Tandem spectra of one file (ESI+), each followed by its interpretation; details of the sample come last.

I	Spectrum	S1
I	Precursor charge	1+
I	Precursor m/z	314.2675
(83.0875,12)
(256.2665,24)
(268.2641,384) (C17H34NO+ (loss of CH2O2))
(269.2678,80)
(314.2699,999) (C18H36NO3+ precursor)
-> C18H36NO3+; most likely C18H35NO3 as [M+H]+. No structure assigned. RT 2.1 min.
Chance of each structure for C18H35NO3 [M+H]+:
CCCCCCCCCCCCCN1CC(O)CC1C(=O)O (in silico): 15%
something else: 85%

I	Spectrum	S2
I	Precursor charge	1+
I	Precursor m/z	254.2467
(53.0363,40)
(55.0529,58) (C4H7+ (loss of C12H25NO))
(56.0494,440) (C3H6N+ (loss of C13H26O))
(57.0690,999) (C4H9+ (loss of C12H23NO))
(58.0646,902) (C3H8N+ (loss of C13H24O))
(59.0659,49)
(68.0473,71)
(70.0642,404) (C4H8N+ (loss of C12H24O))
(71.0725,39)
(71.0846,101) (C5H11+ (loss of C11H21NO))
(72.0804,82) (C4H10N+ (loss of C12H22O))
(85.0494,57)
(86.0594,518) (C4H8NO+ (loss of C12H24))
(87.0648,83)
(100.0760,740) (C5H10NO+ (loss of C11H22))
(101.0799,57)
(173.0525,34)
-> Ion formula C16H32NO+; adduct and structure open. RT 2.0 min.

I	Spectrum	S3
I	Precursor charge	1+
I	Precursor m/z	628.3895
(72.0807,268) (C4H10N+)
(187.1070,387) (C8H15N2O3+)
(217.1580,248) (C15H21O+)
(238.1783,382) (C14H24NO2+)
(256.1285,603) (C11H18N3O4+)
(274.1394,395) (C11H20N3O5+)
(304.1883,229)
(307.2016,242)
(325.2120,258)
(376.2169,393) (C15H30N5O6+)
(391.2183,999)
(394.2349,537) (C20H32N3O5+)
(412.2468,439) (C20H34N3O6+)
(493.3003,571) (C25H41N4O6+ (loss of C5H13NO3))
(511.3084,519) (C25H43N4O7+ (loss of C5H11NO2))
(512.3158,306) (C27H46NO8+ (loss of C3H8N4O))
(610.3763,371) (C30H52N5O8+ (loss of H2O))
(628.3861,302) (C30H54N5O9+ precursor)
-> C30H54N5O9+; most likely C30H53N5O9 as [M+H]+. No structure assigned. RT 2.1 min.
Chance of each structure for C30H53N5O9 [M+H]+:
Stephensiolide C, CCCCCCCCCC(=O)NC1C(=O)NC(CO)C(=O)NC(CO)C(=O)NC(C(C)C)C(=O)NC(C(C)C)C(=O)OC1C: 49%
something else: 51%

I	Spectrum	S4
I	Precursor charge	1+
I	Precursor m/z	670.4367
(72.0809,378) (C4H10N+)
(187.1086,188) (C8H15N2O3+)
(231.1688,395) (C11H23N2O3+)
(232.1719,210)
(256.1267,693)
(266.2136,396)
(274.1345,341)
(318.2020,351) (C14H28N3O5+)
(335.2330,480)
(353.2409,372)
(404.2526,558)
(405.2324,999) (C17H33N4O7+)
(422.2649,975) (C22H36N3O5+)
(423.2689,492)
(440.2774,429) (C22H38N3O6+)
(521.3320,959)
(522.3358,315)
(539.3412,436)
-> C33H60N5O9+; most likely C33H59N5O9 as [M+H]+. No structure assigned. RT 2.2 min.
Chance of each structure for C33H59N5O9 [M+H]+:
Stephensiolide I, CCCCCCCCCCCC(=O)NC1C(=O)NC(CO)C(=O)NC(CO)C(=O)NC(C(C)C)C(=O)NC(C(C)CC)C(=O)OC1C: 31%
something else: 69%

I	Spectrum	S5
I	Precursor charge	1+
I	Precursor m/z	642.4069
(72.0805,26) (C4H10N+)
(132.1058,21)
(238.1818,26) (C14H24NO2+)
(256.1253,31) (C6H18N5O6+)
(318.2001,55) (C14H28N3O5+)
(325.2097,47)
(394.2297,64)
(405.2365,411)
(406.2345,115) (C21H32N3O5+)
(412.2459,48) (C20H34N3O6+)
(493.3009,103)
(511.3107,247)
(512.3155,52)
(525.3320,25) (C26H45N4O7+ (loss of C5H11NO2))
(529.3264,32)
(624.4005,170) (C31H54N5O8+ (loss of H2O))
(625.3981,81)
(642.4075,999) (C31H56N5O9+ precursor)
-> C31H56N5O9+; most likely C31H55N5O9 as [M+H]+. No structure assigned. RT 2.2 min.
Chance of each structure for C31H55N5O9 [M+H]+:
Stephensiolide D, CCCCCCCCCC(=O)NC1C(=O)NC(CO)C(=O)NC(CO)C(=O)NC(C(C)C)C(=O)NC(C(C)CC)C(=O)OC1C: 49%
something else: 51%

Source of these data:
Species: Antarctic bacteria
Instrument: Agilent QTOF
Medium: YES
Treatment: untreated control
Title: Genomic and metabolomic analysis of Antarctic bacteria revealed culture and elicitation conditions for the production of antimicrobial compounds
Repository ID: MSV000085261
